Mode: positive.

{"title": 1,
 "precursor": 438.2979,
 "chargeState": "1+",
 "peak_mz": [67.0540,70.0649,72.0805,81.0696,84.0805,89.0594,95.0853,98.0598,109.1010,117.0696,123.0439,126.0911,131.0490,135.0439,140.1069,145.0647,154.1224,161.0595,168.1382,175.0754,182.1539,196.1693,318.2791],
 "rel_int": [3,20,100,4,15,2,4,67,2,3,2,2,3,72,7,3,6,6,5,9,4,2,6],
 "ion": ["","C4H8N+","C4H10N+","C6H9+","C5H10N+","","C7H11+","C5H8NO+","","","","","","C8H7O2+","C8H14NO+","","C9H16NO+","C10H9O2+","C10H18NO+","C11H11O2+","","","C21H36NO+"]}
Interpretation: C26H41NNaO3+; most likely C26H41NO3 as [M+Na]+. No structure assigned. This ion alone may not settle the call. Retention time: 15.6 min.

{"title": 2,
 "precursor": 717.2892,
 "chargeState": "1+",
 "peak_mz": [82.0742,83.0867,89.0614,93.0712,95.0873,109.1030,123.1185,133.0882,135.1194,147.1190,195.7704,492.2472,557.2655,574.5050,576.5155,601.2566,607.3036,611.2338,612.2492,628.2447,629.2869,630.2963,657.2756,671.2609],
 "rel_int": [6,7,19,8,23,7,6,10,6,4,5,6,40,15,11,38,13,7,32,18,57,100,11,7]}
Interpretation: Unknown. Retention time: 15.6 min.

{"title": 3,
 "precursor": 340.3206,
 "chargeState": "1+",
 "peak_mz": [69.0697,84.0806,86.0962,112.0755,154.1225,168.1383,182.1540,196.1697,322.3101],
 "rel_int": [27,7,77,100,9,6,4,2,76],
 "ion": ["C5H9+","","C5H12N+","C6H10NO+","C9H16NO+","C10H18NO+","C11H20NO+","C12H22NO+","C21H40NO+ (H2O lost)"]}
Interpretation: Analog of 3-hydroxyhexadecanoyl amylamine (CCCCCCCCCCCCCC(O)CC(=O)NCCCCC); mass difference -2.0157, -H2. So [M+H]+ of C21H41NO2. Probably two fewer hydrogens (one more ring or double bond); the site is not known. Treat the relationship as a lead only. Retention time: 15.7 min.

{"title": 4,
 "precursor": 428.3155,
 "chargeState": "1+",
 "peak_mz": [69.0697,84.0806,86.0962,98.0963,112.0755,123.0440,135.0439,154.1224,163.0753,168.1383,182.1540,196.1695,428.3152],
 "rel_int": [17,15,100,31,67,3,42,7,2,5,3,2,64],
 "ion": ["C5H9+","C5H10N+","C5H12N+","C6H12N+","C6H10NO+","","C8H7O2+","C9H16NO+","","C10H18NO+","","","precursor"]}
Interpretation: C27H42NO3+; most likely C27H41NO3 as [M+H]+. No structure assigned. Likely class: Benzodioxoles. Retention time: 15.7 min.
Candidates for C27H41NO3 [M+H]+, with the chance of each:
- O=C(CCCCCCCCCCCCC=Cc1ccc2c(c1)OCO2)N1CCCCC1 (in silico), p=0.14
- not listed, p=0.86

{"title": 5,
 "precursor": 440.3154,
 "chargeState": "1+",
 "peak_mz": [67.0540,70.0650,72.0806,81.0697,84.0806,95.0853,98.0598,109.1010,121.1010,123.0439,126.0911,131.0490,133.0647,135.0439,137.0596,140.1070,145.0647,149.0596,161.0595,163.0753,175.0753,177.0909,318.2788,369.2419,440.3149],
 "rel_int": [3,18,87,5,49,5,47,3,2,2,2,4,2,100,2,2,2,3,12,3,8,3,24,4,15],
 "ion": ["","C4H8N+","C4H10N+","C6H9+","C5H10N+","C7H11+","C5H8NO+","","","","","C9H7O+","","C8H7O2+","","","","","C10H9O2+","","C11H11O2+","","C21H36NO+","","precursor"]}
Interpretation: C28H42NO3+; most likely C28H41NO3 as [M+H]+. No structure assigned. Likely class: Benzodioxoles. Retention time: 15.7 min.

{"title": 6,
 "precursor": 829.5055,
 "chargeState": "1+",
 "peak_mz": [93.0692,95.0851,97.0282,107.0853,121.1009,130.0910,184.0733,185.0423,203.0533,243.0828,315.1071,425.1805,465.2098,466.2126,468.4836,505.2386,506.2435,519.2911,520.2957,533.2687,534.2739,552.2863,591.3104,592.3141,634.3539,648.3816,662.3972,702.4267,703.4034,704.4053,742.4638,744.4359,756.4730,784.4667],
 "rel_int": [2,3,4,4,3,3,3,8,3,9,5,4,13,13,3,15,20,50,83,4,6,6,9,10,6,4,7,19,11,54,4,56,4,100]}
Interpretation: Unassigned. Retention time: 15.8 min.

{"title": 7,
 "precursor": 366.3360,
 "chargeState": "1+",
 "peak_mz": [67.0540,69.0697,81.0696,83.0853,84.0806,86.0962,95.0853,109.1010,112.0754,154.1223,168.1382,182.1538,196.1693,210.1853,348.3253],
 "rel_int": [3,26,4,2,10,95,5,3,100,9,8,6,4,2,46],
 "ion": ["","C5H9+","C6H9+","","C5H10N+","C5H12N+","C7H11+","","C6H10NO+","C9H16NO+","C10H18NO+","C11H20NO+","","","C23H42NO+ (H2O lost)"]}
Interpretation: Ion formula C23H44NO2+; adduct and structure open. Retention time: 15.8 min.

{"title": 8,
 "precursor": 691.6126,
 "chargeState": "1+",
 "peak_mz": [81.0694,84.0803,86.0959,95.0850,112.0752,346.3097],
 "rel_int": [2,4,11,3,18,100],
 "ion": ["","C5H10N+","C5H12N+","","C6H10NO+","C23H40NO+"]}
Interpretation: Ion formula C46H79N2O2+; adduct and structure open. Likely class: Piperidines. Retention time: 15.8 min.

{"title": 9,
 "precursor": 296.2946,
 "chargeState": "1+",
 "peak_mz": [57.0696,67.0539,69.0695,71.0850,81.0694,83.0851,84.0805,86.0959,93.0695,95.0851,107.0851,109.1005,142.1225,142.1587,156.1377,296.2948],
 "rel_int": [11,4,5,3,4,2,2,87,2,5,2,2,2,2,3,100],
 "ion": ["C4H9+","C5H7+","C5H9+","","C6H9+","","","C5H12N+","","C7H11+","","","","","","precursor"]}
Interpretation: C19H38NO+; most likely C19H37NO as [M+H]+. No structure assigned. Retention time: 15.8 min.

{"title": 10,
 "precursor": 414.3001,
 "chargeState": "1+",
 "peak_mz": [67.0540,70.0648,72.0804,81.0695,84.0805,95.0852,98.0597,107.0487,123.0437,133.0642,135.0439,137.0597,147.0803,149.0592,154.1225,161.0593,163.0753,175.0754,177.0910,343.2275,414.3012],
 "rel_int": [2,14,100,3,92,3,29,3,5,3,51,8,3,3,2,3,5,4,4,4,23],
 "ion": ["","C4H8N+","C4H10N+","","C5H10N+","","C5H8NO+","","C7H7O2+","","C8H7O2+","C8H9O2+","","","","","C10H11O2+","","C11H13O2+","","precursor"]}
Interpretation: Ion formula C26H40NO3+; adduct and structure open. Likely class: Benzodioxoles. Retention time: 15.9 min.

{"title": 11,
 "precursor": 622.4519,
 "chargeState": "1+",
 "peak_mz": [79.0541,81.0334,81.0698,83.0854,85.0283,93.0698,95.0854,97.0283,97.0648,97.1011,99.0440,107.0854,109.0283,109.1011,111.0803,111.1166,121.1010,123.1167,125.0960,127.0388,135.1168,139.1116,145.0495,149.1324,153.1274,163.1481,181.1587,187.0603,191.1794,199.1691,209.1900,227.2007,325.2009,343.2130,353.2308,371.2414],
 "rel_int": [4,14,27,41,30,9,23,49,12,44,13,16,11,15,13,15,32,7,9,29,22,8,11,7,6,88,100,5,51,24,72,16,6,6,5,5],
 "ion": ["C6H7+","C5H5O+","C6H9+","C6H11+","C4H5O2+","C7H9+","C7H11+","C5H5O2+","C6H9O+","C7H13+","C5H7O2+","C8H11+","C6H5O2+","C8H13+","C7H11O+","C8H15+","C9H13+","C9H15+","C8H13O+","C6H7O3+","C10H15+","C9H15O+","C6H9O4+","C11H17+","C10H17O+","C12H19+","C12H21O+","C8H11O5+","C14H23+","C12H23O2+","C14H25O+","C14H27O2+","C18H29O5+","","",""]}
Interpretation: C32H64NO10+; most likely C32H60O10 as [M+NH4]+. No structure assigned. Retention time: 15.9 min.

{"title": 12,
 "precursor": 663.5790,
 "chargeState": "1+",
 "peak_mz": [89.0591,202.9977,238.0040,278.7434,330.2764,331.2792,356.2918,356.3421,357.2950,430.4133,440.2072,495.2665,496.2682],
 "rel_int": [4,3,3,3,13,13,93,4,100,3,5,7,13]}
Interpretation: No annotation. Retention time: 16.0 min.

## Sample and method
Species: Piper
Mass spectrometer: Orbitrap ID-X
Preparation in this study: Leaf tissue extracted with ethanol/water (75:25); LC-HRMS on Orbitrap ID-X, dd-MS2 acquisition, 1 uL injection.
Material: leaf
Method: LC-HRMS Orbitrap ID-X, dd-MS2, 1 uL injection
Extract: ethanol/water 75:25
Title: Piper Plants LC-HRMS Screening
